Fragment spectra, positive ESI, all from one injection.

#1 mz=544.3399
strong (>30%): 86.0965 [C5H12N+] 104.1071 [C5H14NO+] 184.0735 [C5H15NO4P+]
medium (5-30%): 60.0811 [C3H10N+] 125.0000 [C2H6O4P+] 526.3306 [C28H49NO6P+ loss of H2O] 544.3408 [C28H51NO7P+ (precursor)]
weak (<5%): 71.0731
Assignment: [M+H]+ of LPC 20:4, C28H50NO7P (rule-based lipid annotation).

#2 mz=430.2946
strong (>30%): 76.0394 [C2H6NO2+] 319.2417 [C24H31+] 337.2517 [C24H33O+ loss of C2H7NO3] 412.2839 [C26H38NO3+ loss of H2O]
medium (5-30%): 81.0698 [C6H9+] 93.0699 [C7H9+] 95.0856 [C7H11+] 105.0701 [C8H9+] 107.0855 [C8H11+] 119.0857 [C9H11+] 133.1009 [C10H13+] 145.1012 [C11H13+] 157.1016 [C12H13+] 158.0812 [C7H12NO3+ (piece *C(C)CCC(=O)NCC(=O)O)] 159.1168 [C12H15+] 171.1164 [C13H15+] 183.1167 [C14H15+] 185.1328 [C14H17+] 199.1481 [C15H19+] 209.1326 [C16H17+] 211.1475 [C16H19+] 213.1635 [C16H21+] 225.1637 [C17H21+] 227.1433 [C16H19O+] 227.1791 [C17H23+] 338.2558 413.2876 430.2941 [C26H40NO4+ (precursor)]
Assignment: [M+H-2H2O]+, C26H43NO6, C12(C)CCC(O)CC1CC(O)C1C2CC(O)C2(C)C(C(C)CCC(=O)NCC(=O)O)CCC12, glycocholic acid [level 2] Regioisomers cannot be ruled out by MS2. Belongs to Lipids and lipid-like molecules > Steroids and steroid derivatives.

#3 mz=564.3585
strong (>30%): 89.0597 [C4H9O2+] 133.0859 [C6H13O3+]
medium (5-30%): 69.0272 87.0441 [C4H7O2+] 177.1120 [C8H17O4+] 547.3323 [C24H51O13+ loss of NH3]
Assignment: Level 3: C24H50O13 | [M+NH4]+ | dodecaethylene glycol or isomer | OCCOCCOCCOCCOCCOCCOCCOCCOCCOCCOCCOCCO. Belongs to Organooxygen compounds.

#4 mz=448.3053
strong (>30%): 67.0543 [C5H7+] 79.0543 [C6H7+] 81.0699 [C6H9+] 91.0542 [C7H7+] 93.0698 [C7H9+] 105.0698 [C8H9+] 128.0622 [C10H8+•] 129.0697 [C10H9+] 142.0778 [C11H10+•] 338.2555 413.2877
medium (5-30%): 55.0545 [C4H7+] 68.9092 69.8791 76.0394 [C2H6NO2+] 95.0493 [C6H7O+] 95.0855 [C7H11+] 105.0445 115.0542 [C9H7+] 117.0698 [C9H9+] 119.0855 [C9H11+] 131.0854 [C10H11+] 141.0698 [C11H9+] 143.0856 [C11H11+] 155.0853 [C12H11+] 156.0933 [C12H12+•] 179.0850 [C14H11+] 320.2444 [C16H34NO5+]
Assignment: Ion formula C26H42NO5+; adduct and structure open.

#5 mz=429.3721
strong (>30%): 165.0910 [C10H13O2+] 429.3720 [C29H49O2+ (precursor)]
medium (5-30%): 57.0702 [C4H9+] 71.0856 [C5H11+] 81.0700 [C6H9+] 85.1012 [C6H13+] 95.0856 [C7H11+] 149.0961 [C10H13O+] 163.1117 [C11H15O+] 175.1119 [C12H15O+] 177.0910 [C11H13O2+] 191.1066 [C12H15O2+] 205.1222 [C13H17O2+] 219.1380 [C14H19O2+]
weak (<5%): 69.0700 83.0856 109.1013 135.0804 137.0962 [C9H13O+] 189.1274 194.1180 195.1223 201.1273 233.1529 411.3607
Assignment: Ion formula C29H49O2+; adduct and structure open.

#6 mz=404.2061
strong (>30%): 68.9288 105.0699 [C8H9+] 121.0648 [C8H9O+]
medium (5-30%): 68.9228 69.0334 [C4H5O+] 93.0697 [C7H9+]
weak (<5%): 83.0489 111.0443 [C6H7O2+] 129.0546 267.1213
Assignment: Ion C22H30NO6+, likely [M+NH4]+ of C22H26O6; structure open.
Candidates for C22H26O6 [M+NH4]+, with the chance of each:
Cc1ccc(C2OC3COC(c4ccc(C)cc4)OC3C(C(O)CO)O2)cc1 (47%)
Cc1ccc(C2OCC(C(O)C(O)C3COC(c4ccc(C)cc4)O3)O2)cc1 (9%)
Cc1ccccc1C1OC2COC(c3ccccc3C)OC2C(C(O)CO)O1 (4%)
Cc1ccc(C2OCC(C3OC(c4ccc(C)cc4)OC3C(O)CO)O2)cc1 (3%)
not listed (37%)

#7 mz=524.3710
strong (>30%): 104.1070 [C5H14NO+] 184.0733 [C5H15NO4P+] 524.3708 [C26H55NO7P+ (precursor)]
medium (5-30%): 60.0811 [C3H10N+] 86.0964 [C5H12N+] 124.9998 [C2H6O4P+] 506.3610 [C26H53NO6P+ loss of H2O]
weak (<5%): 71.0731
Assignment: Lipid: LPC 18:0 (C26H54NO7P, [M+H]+). The spectrum gives chain length, not branching or attachment site.

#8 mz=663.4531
strong (>30%): 57.0702 327.0777 [C18H16O4P+] 383.1406 [C22H24O4P+] 439.2031 [C26H32O4P+] 495.2663 [C30H40O4P+] 551.3297 [C34H48O4P+] 607.3915 [C38H56O4P+ loss of C4H8]
medium (5-30%): 147.1169 251.0467 440.2065 496.2693 552.3320 608.3942 663.4529 [C42H64O4P+ (precursor)]
weak (<5%): 91.0543 194.1172 307.1095
Assignment: C42H63O4P, seen as [M+H]+. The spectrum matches Tris(2,4-di-tert-butylphenyl)phosphate, CC(C)(C)c1ccc(OP(=O)(Oc2ccc(C(C)(C)C)cc2C(C)(C)C)Oc2ccc(C(C)(C)C)cc2C(C)(C)C)c(C(C)(C)C)c1 (MSI level 2). Compound class: Organic phosphoric acids and derivatives. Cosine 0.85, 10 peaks.

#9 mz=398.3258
strong (>30%): 85.0283 [C4H5O2+] 398.3251 [C23H44NO4+ (precursor)]
medium (5-30%): 60.0809 [C3H10N+] 195.0867 195.1012 [C11H15O3+]
weak (<5%): 57.0336 69.0696 144.1012 195.1214
Assignment: [M+H]+ of CAR 16:1, C23H43NO4 (rule-based lipid annotation). Double-bond position and branching are not determined.

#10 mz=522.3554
strong (>30%): 104.1069 [C5H14NO+] 184.0732 [C5H15NO4P+]
medium (5-30%): 60.0810 [C3H10N+] 86.0964 [C5H12N+] 124.9997 [C2H6O4P+] 522.3555 [C26H53NO7P+ (precursor)]
weak (<5%): 71.0729 504.3463 [C26H51NO6P+ loss of H2O]
Assignment: [M+H]+ of LPC 18:1, C26H52NO7P (rule-based lipid annotation). The chain is known only by its carbons and double bonds.

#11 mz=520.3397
strong (>30%): 86.0963 [C5H12N+] 104.1068 [C5H14NO+] 184.0730 [C5H15NO4P+]
medium (5-30%): 60.0810 [C3H10N+] 124.9997 [C2H6O4P+] 502.3297 [C26H49NO6P+ loss of H2O] 520.3387 [C26H51NO7P+ (precursor)]
weak (<5%): 71.0730 105.1104
Assignment: Level 3: LPC 18:2 | C26H50NO7P | [M+H]+. Double-bond position and branching are not determined.

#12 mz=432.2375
strong (>30%): 105.0701 [C8H9+]
medium (5-30%): 68.9312 69.0338 [C4H5O+] 93.0700 [C7H9+] 121.0649 [C8H9O+] 387.1796 [C22H27O6+ loss of C2H7N]
weak (<5%): 83.0492 119.0494 129.0548 147.0652 [C6H11O4+] 267.1227 [C14H19O5+]
Assignment: Best ion formula, uncertain: C24H34NO6+.

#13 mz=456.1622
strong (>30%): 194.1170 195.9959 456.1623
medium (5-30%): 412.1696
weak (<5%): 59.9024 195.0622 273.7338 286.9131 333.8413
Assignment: No confident match or formula.

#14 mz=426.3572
strong (>30%): 85.0285 [C4H5O2+] 426.3576 [C25H48NO4+ (precursor)]
medium (5-30%): 60.0811 [C3H10N+]
weak (<5%): 69.0699 95.0856 144.1015 367.2847
Assignment: Ion formula C25H48NO4+; adduct and structure open. Class: Fatty Acyls.

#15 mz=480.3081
strong (>30%): 339.2886 [C21H39O3+]
medium (5-30%): 55.0545 [C4H7+] 62.0603 [C2H8NO+] 67.0543 [C5H7+] 69.0700 [C5H9+] 81.0699 [C6H9+] 83.0857 [C6H11+] 95.0856 [C7H11+] 97.1012 [C7H13+] 308.2943 [C20H38NO+] 462.2974 [C23H45NO6P+ loss of H2O] 463.2912 480.3034 [C23H47NO7P+ (precursor)]
weak (<5%): 57.0338 57.0702 69.0336 71.0857 83.0491 93.0699 98.9842 107.0861 109.1011 121.1011 129.0547 155.0099 194.1179 216.0632 419.2569
Assignment: [M+H]+ of LPE 18:1, C23H46NO7P (rule-based lipid annotation). Double-bond position and branching are not determined.

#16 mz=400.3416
strong (>30%): 85.0284 [C4H5O2+] 400.3415 [C23H46NO4+ (precursor)]
medium (5-30%): 60.0810 [C3H10N+]
weak (<5%): 144.1018 195.1224 341.2676
Assignment: Ion formula C23H46NO4+; adduct and structure open. Class: Fatty Acyls.

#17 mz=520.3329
strong (>30%): 89.0597 [C4H9O2+ (piece *CCOCCO)] 133.0858 [C6H13O3+ (piece *CCOCCOCCO)]
medium (5-30%): 87.0439 [C4H7O2+] 177.1121 [C8H17O4+ (piece *CCOCCOCCOCCO)] 503.3073 [C22H47O12+ loss of NH3]
weak (<5%): 65.0048 125.0881 194.2309 296.0660
Assignment: [M+NH4]+, C22H46O12, OCCOCCOCCOCCOCCOCCOCCOCCOCCOCCOCCO, undecaethylene glycol [level 2] Stereochemistry is not determined. Compound class: Organic oxygen compounds / Organooxygen compounds. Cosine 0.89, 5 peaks.

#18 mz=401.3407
strong (>30%): 401.3407 [C27H45O2+ (precursor)]
medium (5-30%): 69.0700 [C5H9+] 81.0699 [C6H9+] 95.0855 [C7H11+] 107.0855 [C8H11+] 109.1011 [C8H13+] 157.1013 [C12H13+] 159.1168 [C12H15+] 175.1118 [C12H15O+] 383.3299 [C27H43O+ loss of H2O]
weak (<5%): 57.0702 [C4H9+] 67.0544 [C5H7+] 71.0856 [C5H11+] 83.0855 [C6H11+] 93.0699 [C7H9+] 97.1011 [C7H13+] 105.0698 [C8H9+] 119.0853 [C9H11+] 121.1011 [C9H13+] 123.1166 [C9H15+] 133.1012 [C10H13+] 135.1169 [C10H15+] 145.1012 [C11H13+] 147.1166 [C11H15+] 161.0963 [C11H13O+] 163.1112 [C11H15O+] 194.1174 365.3201 [C27H41+ loss of 2 H2O]
Assignment: Ion C27H45O2+, likely [M+H]+ of C27H44O2; structure open. Class: Steroids and steroid derivatives.
Candidates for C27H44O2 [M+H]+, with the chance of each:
7-Oxocholesterol, CC(C)CCCC(C)C1CCC2C3C(=O)C=C4CC(O)CCC4(C)C3CCC12C (30%)
7-Dehydrocholesterol 5,6-oxide, CC(C)CCCC(C)C1CCC2C3=CC4OC45CC(O)CCC5(C)C3CCC21C (8%)
C=C1CC(O)C(O)CC1=CC=C1CCCC2(C)C1CCC2C(C)CCCC(C)C (6%)
alfacalcidol, C=C1C(=CC=C2CCCC3(C)C2CCC3C(C)CCCC(C)C)CC(O)CC1O (6%)
CC(C)CCCC(C)C1CCC2C3CC(=O)C4C(=O)CCCC4(C)C3CCC12C (4%)
not listed (46%)

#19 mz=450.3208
strong (>30%): 76.0392 [C2H6NO2+] 195.1375 [C12H19O2+] 414.2994 [C26H40NO3+ loss of 2 H2O]
medium (5-30%): 68.9043 194.1180 [C11H16NO2+] 195.9964 196.0899 201.1632 [C15H21+] 215.1789 [C16H23+] 321.2577 [C24H33+] 339.2682 [C24H35O+]
weak (<5%): 81.0697 85.0648 [C5H9O+] 107.0855 109.1010 135.1168 151.8260 158.0816 175.1479 177.1264 194.9659 210.1846 211.1484 332.8074 376.9146 422.8032
Assignment: Glycoursodeoxycholic acid, CC(CCC(=O)NCC(=O)O)C1CCC2C3C(O)CC4CC(O)CCC4(C)C3CCC12C or a close isomer (C26H43NO5, [M+H]+). Class: Steroids and steroid derivatives.
Candidates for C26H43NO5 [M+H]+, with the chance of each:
glycodeoxycholic acid, CC(CCC(=O)NCC(=O)O)C1CCC2C3CCC4CC(O)CCC4(C)C3CC(O)C12C (30%)
Glycoursodeoxycholic acid, CC(CCC(=O)NCC(=O)O)C1CCC2C3C(O)CC4CC(O)CCC4(C)C3CCC12C (11%)
not listed (59%)

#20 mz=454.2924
strong (>30%): 313.2739 [C19H37O3+]
medium (5-30%): 57.0702 [C4H9+] 62.0603 [C2H8NO+] 71.0856 [C5H11+] 194.1182 [C11H16NO2+] 282.2786 [C18H36NO+] 336.8020
weak (<5%): 67.0543 83.0855 85.1013 [C6H13+] 95.0855 109.1011 155.0103 195.1045 226.8929 246.8077 285.8154 308.8082 318.7912 381.7983 393.2400 426.7979 436.2812
Assignment: Level 3: LPE 16:0 | C21H44NO7P | [M+H]+. The spectrum gives chain length, not branching or attachment site.

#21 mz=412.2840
strong (>30%): 76.0394 [C2H6NO2+] 319.2411 [C24H31+ loss of C2H7NO3] 337.2518 [C24H33O+ loss of C2H5NO2] 412.2839 [C26H38NO3+ (precursor)]
medium (5-30%): 81.0697 [C6H9+] 93.0699 [C7H9+] 95.0857 [C7H11+] 105.0700 [C8H9+] 107.0857 [C8H11+] 119.0853 [C9H11+] 133.1010 [C10H13+] 145.1015 [C11H13+] 147.1164 [C11H15+] 157.1011 [C12H13+] 158.0813 [C7H12NO3+] 159.1169 [C12H15+] 171.1166 [C13H15+] 183.1166 [C14H15+] 185.1319 [C14H17+] 199.1479 [C15H19+] 209.1329 [C16H17+] 211.1477 [C16H19+] 213.1639 [C16H21+] 225.1633 [C17H21+] 227.1429 [C16H19O+] 227.1792 [C17H23+] 241.1946 [C18H25+] 295.2420 [C22H31+]
Assignment: Ion formula C26H38NO3+; adduct and structure open. Class: Steroids and steroid derivatives.

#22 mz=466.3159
strong (>30%): 68.8812 76.0393 [C2H6NO2+] 337.2517 [C24H33O+] 412.2837 [C26H38NO3+ loss of 3 H2O]
medium (5-30%): 81.0697 [C6H9+] 107.0853 [C8H11+] 119.0851 [C9H11+] 145.1008 [C11H13+] 157.1011 [C12H13+] 158.0811 [C7H12NO3+ (piece *C(C)CCC(=O)NCC(=O)O)] 159.1162 [C12H15+] 199.1479 [C15H19+] 209.1322 [C16H17+] 211.1469 213.1634 [C16H21+] 227.1427 [C16H19O+] 319.2418 [C24H31+] 338.2547 413.2878 430.2937 [C26H40NO4+ loss of 2 H2O]
weak (<5%): 95.0855 [C7H11+] 105.0697 [C8H9+] 131.0854 [C10H11+] 133.1009 [C10H13+] 183.1162 [C14H15+] 195.9964 227.1789 [C17H23+] 320.2442
Assignment: [M+H]+ of glycocholic acid (C26H43NO6); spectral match. CC(CCC(=O)NCC(=O)O)C1CCC2C3C(O)CC4CC(O)CCC4(C)C3CC(O)C12C.

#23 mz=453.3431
strong (>30%): 100.1119 [C6H14N+] 453.3431 [C24H45N4O4+ (precursor)]
medium (5-30%): 83.0853 [C6H11+] 182.1536 [C11H20NO+] 209.1644 [C12H21N2O+] 210.1483 [C12H20NO2+] 226.1906 [C12H24N3O+] 326.2790 [C18H36N3O2+] 336.2282 [C18H30N3O3+] 435.3293
weak (<5%): 55.0545 [C4H7+] 100.0754 101.1152 110.0598 111.0436 [C6H7O2+] 127.0866 128.0704 [C6H10NO2+] 139.0863 [C7H11N2O+] 140.0706 211.1519 227.1757 228.1588 436.3350
Assignment: Ion formula C24H45N4O4+; adduct and structure open.
